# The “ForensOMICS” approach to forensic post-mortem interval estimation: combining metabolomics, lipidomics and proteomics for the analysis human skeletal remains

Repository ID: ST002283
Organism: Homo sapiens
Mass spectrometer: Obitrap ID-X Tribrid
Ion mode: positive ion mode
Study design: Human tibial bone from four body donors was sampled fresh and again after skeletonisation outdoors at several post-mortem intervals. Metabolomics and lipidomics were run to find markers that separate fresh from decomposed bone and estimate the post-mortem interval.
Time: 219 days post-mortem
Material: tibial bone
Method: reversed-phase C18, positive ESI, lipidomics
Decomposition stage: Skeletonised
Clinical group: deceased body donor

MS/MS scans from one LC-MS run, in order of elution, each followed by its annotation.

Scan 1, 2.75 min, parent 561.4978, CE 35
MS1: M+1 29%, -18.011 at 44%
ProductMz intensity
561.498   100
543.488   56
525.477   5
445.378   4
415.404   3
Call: Likely formula C35H64N2O3 ([M+H]+, ion C35H65N2O3+). Confidence 0.72.
Fragment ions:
561.498 = C35H65N2O3+ precursor
543.488 = C35H63N2O2+ loss of H2O
525.477 = C35H61N2O+ loss of 2 H2O
445.378 = C28H49N2O2+
415.404 = C28H51N2+
Possible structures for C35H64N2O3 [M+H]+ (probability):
CCCCCCCCCCCCC(O)C1CCC(C(O)CCCCCCCCCCCCCc2ncccn2)O1 (in silico), p=0.10
CCCCCCCCCCCCCC(O)C1CCC(C(O)CCCCCCCCCCCCc2ncccn2)O1 (in silico), p=0.03
other, p=0.87

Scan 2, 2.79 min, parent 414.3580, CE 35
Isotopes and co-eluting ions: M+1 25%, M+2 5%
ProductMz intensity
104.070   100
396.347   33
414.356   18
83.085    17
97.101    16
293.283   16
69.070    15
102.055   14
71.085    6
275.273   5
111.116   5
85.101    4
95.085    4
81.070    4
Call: Composition C24H48NO4+; not identified further. Confidence 1.00.
Fragment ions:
414.356 = C24H48NO4+ precursor
396.347 = C24H46NO3+ loss of H2O
293.283 = C20H37O+
111.116 = C8H15+
104.070 = C4H10NO2+
102.055 = C4H8NO2+
97.101 = C7H13+
95.085 = C7H11+
85.101 = C6H13+
83.085 = C6H11+
71.085 = C5H11+
69.070 = C5H9+

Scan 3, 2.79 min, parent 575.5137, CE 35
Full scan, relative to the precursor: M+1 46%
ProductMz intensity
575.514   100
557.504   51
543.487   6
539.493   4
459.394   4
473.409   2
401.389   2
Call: Best ion formula, uncertain: C36H67N2O3+. Confidence 0.67.
Fragment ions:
575.514 = C36H67N2O3+ precursor
557.504 = C36H65N2O2+ loss of H2O
543.487 = C35H63N2O2+ loss of CH4O
539.493 = C36H63N2O+ loss of 2 H2O
473.409 = C30H53N2O2+
459.394 = C29H51N2O2+
401.389 = C27H49N2+

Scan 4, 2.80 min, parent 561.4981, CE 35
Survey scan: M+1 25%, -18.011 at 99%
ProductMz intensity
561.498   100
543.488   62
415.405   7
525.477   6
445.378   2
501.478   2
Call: Likely formula C35H64N2O3 ([M+H]+, ion C35H65N2O3+). Confidence 0.72.
Fragment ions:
561.498 = C35H65N2O3+ precursor
543.488 = C35H63N2O2+ loss of H2O
525.477 = C35H61N2O+ loss of 2 H2O
415.405 = C28H51N2+
Possible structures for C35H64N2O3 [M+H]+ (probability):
CCCCCCCCCCCCC(O)C1CCC(C(O)CCCCCCCCCCCCCc2ncccn2)O1 (in silico), p=0.10
CCCCCCCCCCCCCC(O)C1CCC(C(O)CCCCCCCCCCCCc2ncccn2)O1 (in silico), p=0.03
other, p=0.87

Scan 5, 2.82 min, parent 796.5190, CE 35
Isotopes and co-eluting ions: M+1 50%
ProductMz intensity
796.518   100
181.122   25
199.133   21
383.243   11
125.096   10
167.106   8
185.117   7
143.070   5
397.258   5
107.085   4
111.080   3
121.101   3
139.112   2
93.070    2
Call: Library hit: Trinactin; C43H70O12; [M+NH4]+; CCC1CC2CCC(O2)C(C)C(=O)OC(CC)CC2CCC(O2)C(C)C(=O)OC(CC)CC2CCC(O2)C(C)C(=O)OC(C)CC2CCC(O2)C(C)C(=O)O1. Regioisomers cannot be ruled out by MS2. (Macrolides and analogues).
Fragment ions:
796.518 = C43H74NO12+ precursor
397.258 = C22H37O6+
383.243 = C21H35O6+
199.133 = C11H19O3+
185.117 = C10H17O3+
181.122 = C11H17O2+
167.106 = C10H15O2+
143.070 = C7H11O3+
125.096 = C8H13O+
121.101 = C9H13+
111.080 = C7H11O+
107.085 = C8H11+
93.070 = C7H9+

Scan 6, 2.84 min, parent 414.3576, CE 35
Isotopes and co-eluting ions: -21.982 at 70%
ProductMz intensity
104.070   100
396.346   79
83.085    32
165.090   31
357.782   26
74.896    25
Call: Composition C24H48NO4+; not identified further. Confidence 0.96.
Fragment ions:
396.346 = C24H46NO3+ loss of H2O
165.090 = C10H13O2+
104.070 = C4H10NO2+
83.085 = C6H11+

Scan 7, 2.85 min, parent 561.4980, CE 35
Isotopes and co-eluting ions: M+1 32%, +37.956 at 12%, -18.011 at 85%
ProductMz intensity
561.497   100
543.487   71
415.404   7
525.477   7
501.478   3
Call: Likely formula C35H64N2O3 ([M+H]+, ion C35H65N2O3+). Confidence 0.71.
Fragment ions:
561.497 = C35H65N2O3+ precursor
543.487 = C35H63N2O2+ loss of H2O
525.477 = C35H61N2O+ loss of 2 H2O
501.478 = C33H61N2O+ loss of C2H4O2
415.404 = C28H51N2+
Possible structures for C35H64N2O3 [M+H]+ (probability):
CCCCCCCCCCCCC(O)C1CCC(C(O)CCCCCCCCCCCCCc2ncccn2)O1 (in silico), p=0.10
CCCCCCCCCCCCCC(O)C1CCC(C(O)CCCCCCCCCCCCc2ncccn2)O1 (in silico), p=0.03
other, p=0.87

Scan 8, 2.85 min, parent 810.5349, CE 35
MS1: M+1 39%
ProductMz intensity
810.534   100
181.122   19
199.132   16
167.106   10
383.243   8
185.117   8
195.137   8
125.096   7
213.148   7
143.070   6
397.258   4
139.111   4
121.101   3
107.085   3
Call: Composition C44H76NO12+; not identified further. Class: Carboxylic acids and derivatives. Confidence 0.99.
Fragment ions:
810.534 = C44H76NO12+ precursor
397.258 = C22H37O6+
383.243 = C24H33NO3+•
213.148 = C12H21O3+
199.132 = C11H19O3+
195.137 = C12H19O2+
185.117 = C10H17O3+
181.122 = C11H17O2+
167.106 = C10H15O2+
143.070 = C7H11O3+
139.111 = C9H15O+
125.096 = C8H13O+
121.101 = C9H13+
107.085 = C8H11+

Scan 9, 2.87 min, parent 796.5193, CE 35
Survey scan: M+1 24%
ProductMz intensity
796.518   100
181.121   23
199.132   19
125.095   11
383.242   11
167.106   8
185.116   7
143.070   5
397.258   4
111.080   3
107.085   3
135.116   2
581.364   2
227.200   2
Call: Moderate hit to Trinactin, CCC1CC2CCC(O2)C(C)C(=O)OC(CC)CC2CCC(O2)C(C)C(=O)OC(CC)CC2CCC(O2)C(C)C(=O)OC(C)CC2CCC(O2)C(C)C(=O)O1; C43H70O12 as [M+NH4]+. The formula is firmer than the structure. Compound class: Phenylpropanoids and polyketides > Macrolides and analogues.
Fragment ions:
796.518 = C43H74NO12+ precursor
397.258 = C22H37O6+
383.242 = C21H35O6+
199.132 = C11H19O3+
185.116 = C10H17O3+
181.121 = C11H17O2+
167.106 = C10H15O2+
143.070 = C7H11O3+
135.116 = C10H15+
125.095 = C8H13O+
111.080 = C7H11O+
107.085 = C8H11+

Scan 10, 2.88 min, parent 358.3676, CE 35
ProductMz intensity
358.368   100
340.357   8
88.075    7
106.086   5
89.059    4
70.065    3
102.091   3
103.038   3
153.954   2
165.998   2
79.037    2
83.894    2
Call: Composition C22H48NO2+; not identified further. Confidence 0.96.
Fragment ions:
358.368 = C22H48NO2+ precursor
340.357 = C22H46NO+ loss of H2O
106.086 = C4H12NO2+
102.091 = C5H12NO+
88.075 = C4H10NO+
70.065 = C4H8N+
Possible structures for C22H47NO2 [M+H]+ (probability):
Stearyldiethanolamine, CCCCCCCCCCCCCCCCCCN(CCO)CCO, p=0.11
other, p=0.89

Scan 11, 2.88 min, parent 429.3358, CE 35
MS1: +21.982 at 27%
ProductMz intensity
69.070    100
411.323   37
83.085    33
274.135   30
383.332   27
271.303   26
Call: Composition C28H45O3+; not identified further. Confidence 0.98.
Fragment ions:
83.085 = C6H11+
69.070 = C5H9+

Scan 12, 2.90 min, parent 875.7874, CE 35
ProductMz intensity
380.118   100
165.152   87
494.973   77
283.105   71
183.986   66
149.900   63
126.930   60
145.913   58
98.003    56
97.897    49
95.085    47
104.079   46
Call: No confident match or formula.

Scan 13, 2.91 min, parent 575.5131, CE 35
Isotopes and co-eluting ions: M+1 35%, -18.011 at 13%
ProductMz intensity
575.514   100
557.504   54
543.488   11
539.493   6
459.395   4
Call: Best ion formula, uncertain: C36H67N2O3+. Confidence 0.67.
Fragment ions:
575.514 = C36H67N2O3+ precursor
557.504 = C36H65N2O2+ loss of H2O
543.488 = C35H63N2O2+ loss of CH4O
539.493 = C36H63N2O+ loss of 2 H2O
459.395 = C29H51N2O2+

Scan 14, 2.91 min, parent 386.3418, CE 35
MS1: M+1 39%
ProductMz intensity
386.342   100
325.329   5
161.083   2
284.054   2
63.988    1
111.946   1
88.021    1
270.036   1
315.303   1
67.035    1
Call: Unassigned.

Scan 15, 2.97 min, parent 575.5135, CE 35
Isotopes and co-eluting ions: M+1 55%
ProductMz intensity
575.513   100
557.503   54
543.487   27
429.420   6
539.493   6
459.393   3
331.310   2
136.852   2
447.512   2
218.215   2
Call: Best ion formula, uncertain: C36H67N2O3+. Confidence 0.67.
Fragment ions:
575.513 = C36H67N2O3+ precursor
557.503 = C36H65N2O2+ loss of H2O
543.487 = C35H63N2O2+ loss of CH4O
539.493 = C36H63N2O+ loss of 2 H2O
459.393 = C29H51N2O2+
429.420 = C29H53N2+
331.310 = C22H39N2+

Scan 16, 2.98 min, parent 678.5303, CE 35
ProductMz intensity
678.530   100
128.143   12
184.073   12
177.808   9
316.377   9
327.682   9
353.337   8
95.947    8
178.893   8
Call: Unassigned.

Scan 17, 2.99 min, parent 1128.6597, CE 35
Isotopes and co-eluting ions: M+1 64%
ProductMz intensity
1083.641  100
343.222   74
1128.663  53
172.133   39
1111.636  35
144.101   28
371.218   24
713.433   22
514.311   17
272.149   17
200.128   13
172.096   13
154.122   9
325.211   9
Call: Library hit: valinomycin; C54H90N6O18; [M+NH4]+; CC1OC(=O)C(C(C)C)N=C(O)C(C(C)C)OC(=O)C(C(C)C)N=C(O)C(C)OC(=O)C(C(C)C)N=C(O)C(C(C)C)OC(=O)C(C(C)C)N=C(O)C(C)OC(=O)C(C(C)C)N=C(O)C(C(C)C)OC(=O)C(C(C)C)N=C1O. Compound class: Peptidomimetics.
Fragment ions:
1128.663 = C54H94N7O18+ precursor
1111.636 = C54H91N6O18+ loss of NH3
1083.641 = C53H91N6O17+ loss of CH3NO
371.218 = C19H27N6O2+
200.128 = C10H18NO3+
172.133 = C9H18NO2+
172.096 = C8H14NO3+
154.122 = C9H16NO+
144.101 = C7H14NO2+

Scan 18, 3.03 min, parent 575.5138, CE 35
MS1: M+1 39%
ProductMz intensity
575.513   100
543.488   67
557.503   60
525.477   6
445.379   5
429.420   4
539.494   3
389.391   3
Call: Best formula C36H66N2O3 as [M+H]+; not identified further.
Fragment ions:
575.513 = C36H67N2O3+ precursor
557.503 = C36H65N2O2+ loss of H2O
543.488 = C35H63N2O2+ loss of CH4O
539.494 = C36H63N2O+ loss of 2 H2O
525.477 = C35H61N2O+ loss of CH6O2
445.379 = C28H49N2O2+
429.420 = C29H53N2+

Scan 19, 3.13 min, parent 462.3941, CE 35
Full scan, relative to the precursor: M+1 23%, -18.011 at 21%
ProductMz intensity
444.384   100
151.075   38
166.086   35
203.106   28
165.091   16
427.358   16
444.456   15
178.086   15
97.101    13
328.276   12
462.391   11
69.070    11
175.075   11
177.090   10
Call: Best ion formula, uncertain: C29H52NO3+. Confidence 0.66.
Fragment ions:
462.391 = C29H52NO3+ precursor
444.384 = C29H50NO2+ loss of H2O
328.276 = C23H36O+•
203.106 = C13H15O2+
178.086 = C10H12NO2+
177.090 = C11H13O2+
175.075 = C11H11O2+
166.086 = C9H12NO2+
165.091 = C10H13O2+
151.075 = C9H11O2+
97.101 = C7H13+
69.070 = C5H9+

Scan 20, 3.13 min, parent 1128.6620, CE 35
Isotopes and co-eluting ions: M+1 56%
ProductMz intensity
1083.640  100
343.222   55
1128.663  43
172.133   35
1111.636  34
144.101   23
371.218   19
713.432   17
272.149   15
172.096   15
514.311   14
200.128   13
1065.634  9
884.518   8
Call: Neutral formula C54H90N6O18 ([M+NH4]+); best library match valinomycin, SMILES CC1OC(=O)C(C(C)C)N=C(O)C(C(C)C)OC(=O)C(C(C)C)N=C(O)C(C)OC(=O)C(C(C)C)N=C(O)C(C(C)C)OC(=O)C(C(C)C)N=C(O)C(C)OC(=O)C(C(C)C)N=C(O)C(C(C)C)OC(=O)C(C(C)C)N=C1O. Isomers are not excluded.
Fragment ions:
1128.663 = C54H94N7O18+ precursor
1111.636 = C54H91N6O18+ loss of NH3
1083.640 = C53H91N6O17+ loss of CH3NO
371.218 = C19H27N6O2+
272.149 = C13H22NO5+
200.128 = C10H18NO3+
172.133 = C9H18NO2+
172.096 = C8H14NO3+
144.101 = C7H14NO2+

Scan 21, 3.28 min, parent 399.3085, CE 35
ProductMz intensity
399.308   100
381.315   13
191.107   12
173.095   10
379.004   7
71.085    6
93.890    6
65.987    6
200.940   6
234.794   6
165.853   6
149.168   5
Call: Unassigned.

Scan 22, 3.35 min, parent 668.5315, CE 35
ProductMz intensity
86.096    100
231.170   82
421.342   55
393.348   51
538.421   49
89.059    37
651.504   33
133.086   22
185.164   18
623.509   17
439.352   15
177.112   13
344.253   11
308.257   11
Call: Likely formula C36H66N4O6 ([M+NH4]+, ion C36H70N5O6+). Class: Peptidomimetics. Confidence 0.97.
Fragment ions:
651.504 = C36H67N4O6+ loss of NH3
623.509 = C35H67N4O5+ loss of CH3NO
538.421 = C30H56N3O5+
439.352 = C25H47N2O4+
421.342 = C25H45N2O3+
393.348 = C24H45N2O2+
344.253 = C17H34N3O4+
308.257 = C19H34NO2+
231.170 = C11H23N2O3+
185.164 = C10H21N2O+
86.096 = C5H12N+

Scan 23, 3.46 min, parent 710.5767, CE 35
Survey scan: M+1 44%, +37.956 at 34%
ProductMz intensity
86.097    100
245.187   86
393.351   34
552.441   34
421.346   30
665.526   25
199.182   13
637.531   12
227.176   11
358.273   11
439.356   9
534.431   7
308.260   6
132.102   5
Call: No confident match or formula.

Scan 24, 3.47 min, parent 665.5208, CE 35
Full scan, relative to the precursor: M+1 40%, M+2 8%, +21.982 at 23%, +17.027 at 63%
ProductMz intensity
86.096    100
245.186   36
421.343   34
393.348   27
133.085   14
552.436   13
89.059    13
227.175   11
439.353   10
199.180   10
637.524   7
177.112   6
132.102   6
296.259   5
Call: Likely formula C37H68N4O6 ([M+H]+, ion C37H69N4O6+). Confidence 0.93.
Fragment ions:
637.524 = C36H69N4O5+ loss of CO
552.436 = C31H58N3O5+
439.353 = C25H47N2O4+
393.348 = C24H45N2O2+
245.186 = C12H25N2O3+
227.175 = C12H23N2O2+
199.180 = C11H23N2O+
132.102 = C6H14NO2+
86.096 = C5H12N+

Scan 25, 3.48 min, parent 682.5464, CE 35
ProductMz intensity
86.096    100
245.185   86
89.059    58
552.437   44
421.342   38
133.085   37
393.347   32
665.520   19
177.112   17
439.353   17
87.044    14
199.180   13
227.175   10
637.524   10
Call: Likely formula C37H68N4O6 ([M+NH4]+, ion C37H72N5O6+). Confidence 0.92.
Fragment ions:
665.520 = C37H69N4O6+ loss of NH3
637.524 = C36H69N4O5+ loss of CH3NO
552.437 = C31H58N3O5+
439.353 = C25H47N2O4+
421.342 = C25H45N2O3+
393.347 = C24H45N2O2+
245.185 = C12H25N2O3+
227.175 = C12H23N2O2+
199.180 = C11H23N2O+
87.044 = C4H7O2+
86.096 = C5H12N+

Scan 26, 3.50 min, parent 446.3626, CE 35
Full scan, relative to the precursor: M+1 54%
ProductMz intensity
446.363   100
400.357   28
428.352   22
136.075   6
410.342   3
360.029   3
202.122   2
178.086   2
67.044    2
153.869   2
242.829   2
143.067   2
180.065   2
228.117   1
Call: Best formula C28H47NO3 as [M+H]+; not identified further.
Fragment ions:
446.363 = C28H48NO3+ precursor
428.352 = C28H46NO2+ loss of H2O
410.342 = C28H44NO+ loss of 2 H2O
400.357 = C27H46NO+ loss of CH2O2
202.122 = C13H16NO+
180.065 = C9H10NO3+
178.086 = C10H12NO2+
136.075 = C8H10NO+

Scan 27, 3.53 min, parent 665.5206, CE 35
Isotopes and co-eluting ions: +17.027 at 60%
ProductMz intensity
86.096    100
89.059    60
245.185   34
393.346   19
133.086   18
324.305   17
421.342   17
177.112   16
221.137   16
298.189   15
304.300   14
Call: Composition C37H69N4O6+; not identified further. Confidence 0.91.
Fragment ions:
421.342 = C25H45N2O3+
393.346 = C24H45N2O2+
304.300 = C21H38N+
298.189 = C15H26N2O4+•
245.185 = C12H25N2O3+
86.096 = C5H12N+

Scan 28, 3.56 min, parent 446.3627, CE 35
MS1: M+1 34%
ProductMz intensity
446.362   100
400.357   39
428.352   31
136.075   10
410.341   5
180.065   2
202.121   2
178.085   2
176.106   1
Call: Precursor ion composition C28H48NO3+; no structure assigned.
Fragment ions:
446.362 = C28H48NO3+ precursor
428.352 = C28H46NO2+ loss of H2O
410.341 = C28H44NO+ loss of 2 H2O
400.357 = C27H46NO+ loss of CH2O2
202.121 = C13H16NO+
180.065 = C9H10NO3+
178.085 = C10H12NO2+
136.075 = C8H10NO+

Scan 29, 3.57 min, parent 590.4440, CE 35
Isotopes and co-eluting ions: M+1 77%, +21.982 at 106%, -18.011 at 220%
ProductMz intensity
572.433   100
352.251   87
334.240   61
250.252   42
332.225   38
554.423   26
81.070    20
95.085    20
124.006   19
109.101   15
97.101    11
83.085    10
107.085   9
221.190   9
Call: Not annotated.

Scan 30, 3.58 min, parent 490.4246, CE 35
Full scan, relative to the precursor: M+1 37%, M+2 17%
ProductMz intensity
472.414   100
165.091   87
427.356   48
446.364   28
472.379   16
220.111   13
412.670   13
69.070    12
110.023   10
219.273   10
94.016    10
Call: Best formula C31H55NO3 as [M+H]+; not identified further.
Fragment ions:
472.414 = C31H54NO2+ loss of H2O
427.356 = C29H47O2+ loss of C2H9NO
165.091 = C10H13O2+
110.023 = C5H4NO2+
69.070 = C5H9+

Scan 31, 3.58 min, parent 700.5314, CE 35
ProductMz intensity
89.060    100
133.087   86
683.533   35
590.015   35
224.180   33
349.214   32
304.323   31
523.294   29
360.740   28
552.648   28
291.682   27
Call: Not annotated.

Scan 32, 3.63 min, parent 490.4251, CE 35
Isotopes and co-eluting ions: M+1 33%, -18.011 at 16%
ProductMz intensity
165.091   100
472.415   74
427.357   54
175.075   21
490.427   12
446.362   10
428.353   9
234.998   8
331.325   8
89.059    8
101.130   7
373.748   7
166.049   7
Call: Best formula C31H55NO3 as [M+H]+; not identified further.
Fragment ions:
490.427 = C31H56NO3+ precursor
472.415 = C31H54NO2+ loss of H2O
446.362 = C28H48NO3+ loss of C3H8
427.357 = C29H47O2+ loss of C2H9NO
175.075 = C11H11O2+
166.049 = C8H8NO3+
165.091 = C10H13O2+

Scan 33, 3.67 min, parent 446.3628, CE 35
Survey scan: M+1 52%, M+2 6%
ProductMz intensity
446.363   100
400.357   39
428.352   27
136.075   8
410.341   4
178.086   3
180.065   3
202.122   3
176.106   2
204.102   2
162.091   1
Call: Level 4: C28H48NO3+.
Fragment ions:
446.363 = C28H48NO3+ precursor
428.352 = C28H46NO2+ loss of H2O
410.341 = C28H44NO+ loss of 2 H2O
400.357 = C27H46NO+ loss of CH2O2
202.122 = C13H16NO+
180.065 = C9H10NO3+
178.086 = C10H12NO2+
176.106 = C11H14NO+
136.075 = C8H10NO+
